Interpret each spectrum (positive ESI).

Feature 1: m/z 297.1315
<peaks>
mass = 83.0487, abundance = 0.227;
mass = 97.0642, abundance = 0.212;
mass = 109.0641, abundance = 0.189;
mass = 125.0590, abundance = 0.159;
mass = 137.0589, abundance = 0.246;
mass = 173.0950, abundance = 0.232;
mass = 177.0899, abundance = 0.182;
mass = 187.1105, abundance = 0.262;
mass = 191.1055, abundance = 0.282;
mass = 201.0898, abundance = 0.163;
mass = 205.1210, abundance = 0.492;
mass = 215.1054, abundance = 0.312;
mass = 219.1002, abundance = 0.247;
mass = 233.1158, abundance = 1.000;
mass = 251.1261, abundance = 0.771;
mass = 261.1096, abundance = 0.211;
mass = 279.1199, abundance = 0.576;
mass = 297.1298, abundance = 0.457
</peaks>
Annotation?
Likely formula C15H20O6 ([M+H]+, ion C15H21O6+). It comes off at 5.2 min.
Assigned peaks: m/z 83.0487 C5H7O+; m/z 97.0642 C6H9O+; m/z 109.0641 C7H9O+; m/z 125.0590 C7H9O2+; m/z 137.0589 C8H9O2+; m/z 173.0950 C12H13O+; m/z 177.0899 C11H13O2+; m/z 187.1105 C13H15O+; m/z 191.1055 C12H15O2+; m/z 201.0898 C13H13O2+ (C2H8O4 lost); m/z 205.1210 C13H17O2+ (C2H4O4 lost); m/z 215.1054 C14H15O2+ (CH6O4 lost); m/z 219.1002 C13H15O3+ (C2H6O3 lost); m/z 233.1158 C14H17O3+ (CH2O2 + H2O lost); m/z 251.1261 C14H19O4+ (CH2O2 lost); m/z 261.1096 C15H17O4+ (2 H2O lost); m/z 279.1199 C15H19O5+ (H2O lost); m/z 297.1298 C15H21O6+ precursor

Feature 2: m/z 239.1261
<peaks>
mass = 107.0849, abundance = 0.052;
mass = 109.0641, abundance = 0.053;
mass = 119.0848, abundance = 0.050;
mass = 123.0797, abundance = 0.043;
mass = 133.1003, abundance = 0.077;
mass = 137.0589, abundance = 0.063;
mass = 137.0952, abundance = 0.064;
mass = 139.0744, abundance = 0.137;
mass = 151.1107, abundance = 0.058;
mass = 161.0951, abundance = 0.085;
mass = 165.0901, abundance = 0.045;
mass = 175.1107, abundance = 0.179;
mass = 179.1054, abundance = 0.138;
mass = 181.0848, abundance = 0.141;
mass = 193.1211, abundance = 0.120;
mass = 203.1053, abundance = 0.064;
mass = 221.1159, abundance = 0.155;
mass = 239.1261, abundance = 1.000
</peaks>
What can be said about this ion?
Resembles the [M+H-H2O]+ spectrum of artemisinin (CC1CCC2C(C)C(=O)OC3OC4(C)CCC1C32OO4, m/z 265.1434); the precursor differs by -C2H2. That gives C13H19O4+. The scaffold is a hypothesis. It comes off at 5.3 min.
Assigned peaks: m/z 107.0849 C8H11+; m/z 109.0641 C7H9O+; m/z 119.0848 C9H11+; m/z 123.0797 C8H11O+; m/z 133.1003 C10H13+; m/z 137.0952 C9H13O+; m/z 139.0744 C8H11O2+; m/z 151.1107 C10H15O+ (C3H4O3 lost); m/z 161.0951 C11H13O+ (C2H6O3 lost); m/z 165.0901 C10H13O2+ (C3H6O2 lost); m/z 175.1107 C12H15O+ (CH2O2 + H2O lost); m/z 179.1054 C11H15O2+ (C2H4O2 lost); m/z 181.0848 C10H13O3+ (C3H6O lost); m/z 193.1211 C12H17O2+ (CH2O2 lost); m/z 203.1053 C13H15O2+ (2 H2O lost); m/z 221.1159 C13H17O3+ (H2O lost); m/z 239.1261 C13H19O4+ precursor

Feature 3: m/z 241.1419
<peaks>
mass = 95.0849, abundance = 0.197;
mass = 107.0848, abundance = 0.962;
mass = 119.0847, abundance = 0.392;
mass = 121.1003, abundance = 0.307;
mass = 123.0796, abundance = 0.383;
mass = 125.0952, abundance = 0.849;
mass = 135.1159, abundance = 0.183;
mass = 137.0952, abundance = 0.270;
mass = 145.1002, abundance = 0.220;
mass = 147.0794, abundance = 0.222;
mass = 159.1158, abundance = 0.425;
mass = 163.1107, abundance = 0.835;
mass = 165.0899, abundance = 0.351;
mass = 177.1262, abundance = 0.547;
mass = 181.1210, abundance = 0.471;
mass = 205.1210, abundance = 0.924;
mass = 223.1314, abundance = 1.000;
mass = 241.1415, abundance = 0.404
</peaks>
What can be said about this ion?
Likely formula C13H20O4 ([M+H]+, ion C13H21O4+). It comes off at 5.3 min.
Assigned peaks: m/z 95.0849 C7H11+; m/z 107.0848 C8H11+; m/z 119.0847 C9H11+; m/z 121.1003 C9H13+; m/z 123.0796 C8H11O+; m/z 125.0952 C8H13O+; m/z 135.1159 C10H15+; m/z 137.0952 C9H13O+; m/z 145.1002 C11H13+ (C2H8O4 lost); m/z 147.0794 C10H11O+ (C3H10O3 lost); m/z 159.1158 C12H15+ (CH6O4 lost); m/z 163.1107 C11H15O+ (C2H6O3 lost); m/z 165.0899 C10H13O2+ (C3H8O2 lost); m/z 177.1262 C12H17O+ (CH2O2 + H2O lost); m/z 181.1210 C11H17O2+ (C2H4O2 lost); m/z 205.1210 C13H17O2+ (2 H2O lost); m/z 223.1314 C13H19O3+ (H2O lost); m/z 241.1415 C13H21O4+ precursor

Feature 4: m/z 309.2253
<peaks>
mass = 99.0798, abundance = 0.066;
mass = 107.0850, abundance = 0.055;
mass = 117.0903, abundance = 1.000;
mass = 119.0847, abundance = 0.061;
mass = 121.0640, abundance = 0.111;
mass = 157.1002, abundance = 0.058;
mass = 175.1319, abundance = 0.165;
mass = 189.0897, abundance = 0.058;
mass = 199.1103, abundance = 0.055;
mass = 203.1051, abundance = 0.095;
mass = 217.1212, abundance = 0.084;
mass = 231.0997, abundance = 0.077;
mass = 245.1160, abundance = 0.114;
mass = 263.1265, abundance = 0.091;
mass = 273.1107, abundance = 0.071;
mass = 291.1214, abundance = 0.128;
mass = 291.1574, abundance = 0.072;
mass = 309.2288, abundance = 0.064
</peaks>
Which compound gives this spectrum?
Likely formula C15H32O6 ([M+H]+, ion C15H33O6+). It comes off at 5.1 min.
Assigned peaks: m/z 99.0798 C6H11O+; m/z 107.0850 C8H11+; m/z 117.0903 C6H13O2+; m/z 119.0847 C9H11+; m/z 121.0640 C8H9O+; m/z 157.1002 C12H13+; m/z 175.1319 C9H19O3+

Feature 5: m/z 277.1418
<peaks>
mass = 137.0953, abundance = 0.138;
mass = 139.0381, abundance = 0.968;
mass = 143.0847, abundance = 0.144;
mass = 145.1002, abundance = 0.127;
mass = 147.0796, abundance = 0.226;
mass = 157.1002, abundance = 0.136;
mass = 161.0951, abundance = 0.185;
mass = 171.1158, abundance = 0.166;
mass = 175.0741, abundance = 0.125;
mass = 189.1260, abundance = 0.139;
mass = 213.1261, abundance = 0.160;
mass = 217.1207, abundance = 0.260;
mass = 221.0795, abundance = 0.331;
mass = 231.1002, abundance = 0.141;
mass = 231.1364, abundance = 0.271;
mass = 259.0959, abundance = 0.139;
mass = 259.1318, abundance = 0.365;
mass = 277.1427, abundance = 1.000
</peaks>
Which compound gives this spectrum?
Composition C16H21O4+; not identified further. It comes off at 5.4 min.
Assigned peaks: m/z 137.0953 C9H13O+; m/z 139.0381 C7H7O3+; m/z 143.0847 C11H11+; m/z 145.1002 C11H13+; m/z 147.0796 C10H11O+; m/z 157.1002 C12H13+; m/z 161.0951 C11H13O+; m/z 171.1158 C13H15+; m/z 175.0741 C11H11O2+; m/z 189.1260 C13H17O+ (C3H4O3 lost); m/z 213.1261 C15H17O+ (CH2O2 + H2O lost); m/z 217.1207 C14H17O2+ (C2H4O2 lost); m/z 221.0795 C12H13O4+ (C4H8 lost); m/z 231.1002 C14H15O3+ (C2H6O lost); m/z 231.1364 C15H19O2+ (CH2O2 lost); m/z 259.1318 C16H19O3+ (H2O lost); m/z 277.1427 C16H21O4+ precursor

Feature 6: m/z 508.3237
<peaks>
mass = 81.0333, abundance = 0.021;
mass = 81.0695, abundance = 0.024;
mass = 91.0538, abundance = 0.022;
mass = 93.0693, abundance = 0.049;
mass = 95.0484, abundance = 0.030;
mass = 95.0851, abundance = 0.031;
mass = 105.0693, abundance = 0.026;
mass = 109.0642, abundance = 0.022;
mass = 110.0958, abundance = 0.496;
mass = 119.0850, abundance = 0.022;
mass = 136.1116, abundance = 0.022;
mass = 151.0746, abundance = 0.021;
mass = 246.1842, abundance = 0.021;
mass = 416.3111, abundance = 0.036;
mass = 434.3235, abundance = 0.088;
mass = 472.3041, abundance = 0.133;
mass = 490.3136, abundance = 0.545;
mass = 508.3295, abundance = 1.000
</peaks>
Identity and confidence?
No annotation. It comes off at 5.4 min.

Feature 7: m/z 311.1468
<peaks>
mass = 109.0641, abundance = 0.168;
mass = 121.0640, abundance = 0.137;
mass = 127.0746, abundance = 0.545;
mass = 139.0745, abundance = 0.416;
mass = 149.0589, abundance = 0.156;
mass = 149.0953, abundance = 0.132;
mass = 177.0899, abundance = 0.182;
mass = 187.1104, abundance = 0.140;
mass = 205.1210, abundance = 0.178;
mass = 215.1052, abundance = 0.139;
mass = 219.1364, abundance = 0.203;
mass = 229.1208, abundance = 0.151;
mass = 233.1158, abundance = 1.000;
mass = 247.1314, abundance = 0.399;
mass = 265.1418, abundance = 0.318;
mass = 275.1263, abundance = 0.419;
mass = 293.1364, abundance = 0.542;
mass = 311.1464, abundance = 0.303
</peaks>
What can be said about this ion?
Likely formula C16H22O6 ([M+H]+, ion C16H23O6+). It comes off at 5.3 min.
Assigned peaks: m/z 109.0641 C7H9O+; m/z 121.0640 C8H9O+; m/z 127.0746 C7H11O2+; m/z 139.0745 C8H11O2+; m/z 149.0589 C9H9O2+; m/z 149.0953 C10H13O+; m/z 177.0899 C11H13O2+; m/z 187.1104 C13H15O+; m/z 205.1210 C13H17O2+; m/z 215.1052 C14H15O2+ (C2H8O4 lost); m/z 219.1364 C14H19O2+ (C2H4O4 lost); m/z 229.1208 C15H17O2+ (CH6O4 lost); m/z 233.1158 C14H17O3+ (C2H6O3 lost); m/z 247.1314 C15H19O3+ (CH2O2 + H2O lost); m/z 265.1418 C15H21O4+ (CH2O2 lost); m/z 275.1263 C16H19O4+ (2 H2O lost); m/z 293.1364 C16H21O5+ (H2O lost); m/z 311.1464 C16H23O6+ precursor

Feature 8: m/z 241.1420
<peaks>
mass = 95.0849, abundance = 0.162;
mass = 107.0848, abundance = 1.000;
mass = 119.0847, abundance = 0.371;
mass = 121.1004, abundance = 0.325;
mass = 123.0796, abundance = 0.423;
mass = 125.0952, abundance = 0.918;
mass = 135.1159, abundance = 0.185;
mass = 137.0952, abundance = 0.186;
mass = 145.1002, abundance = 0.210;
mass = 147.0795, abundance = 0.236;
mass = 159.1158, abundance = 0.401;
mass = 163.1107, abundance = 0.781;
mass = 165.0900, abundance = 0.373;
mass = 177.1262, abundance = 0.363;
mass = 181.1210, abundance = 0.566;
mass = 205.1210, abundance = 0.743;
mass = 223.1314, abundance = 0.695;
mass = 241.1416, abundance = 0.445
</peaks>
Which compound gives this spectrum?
Likely formula C13H20O4 ([M+H]+, ion C13H21O4+). It comes off at 5.1 min.
Assigned peaks: m/z 95.0849 C7H11+; m/z 107.0848 C8H11+; m/z 119.0847 C9H11+; m/z 121.1004 C9H13+; m/z 123.0796 C8H11O+; m/z 125.0952 C8H13O+; m/z 135.1159 C10H15+; m/z 137.0952 C9H13O+; m/z 145.1002 C11H13+ (C2H8O4 lost); m/z 147.0795 C10H11O+ (C3H10O3 lost); m/z 159.1158 C12H15+ (CH6O4 lost); m/z 163.1107 C11H15O+ (C2H6O3 lost); m/z 165.0900 C10H13O2+ (C3H8O2 lost); m/z 177.1262 C12H17O+ (CH2O2 + H2O lost); m/z 181.1210 C11H17O2+ (C2H4O2 lost); m/z 205.1210 C13H17O2+ (2 H2O lost); m/z 223.1314 C13H19O3+ (H2O lost); m/z 241.1416 C13H21O4+ precursor

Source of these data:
Source given for the study: environmental samples
Instrument: Q Exactive
Study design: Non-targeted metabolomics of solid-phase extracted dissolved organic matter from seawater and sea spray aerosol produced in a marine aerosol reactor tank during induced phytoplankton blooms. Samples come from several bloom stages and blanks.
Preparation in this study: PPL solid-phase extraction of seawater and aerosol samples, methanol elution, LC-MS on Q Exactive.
Sample metadata: material: seawater dissolved organic matter; extract: PPL solid-phase extraction, methanol elution; time: bloom 3
Dataset: IIN - MART2018 Sea Spray Aerosol
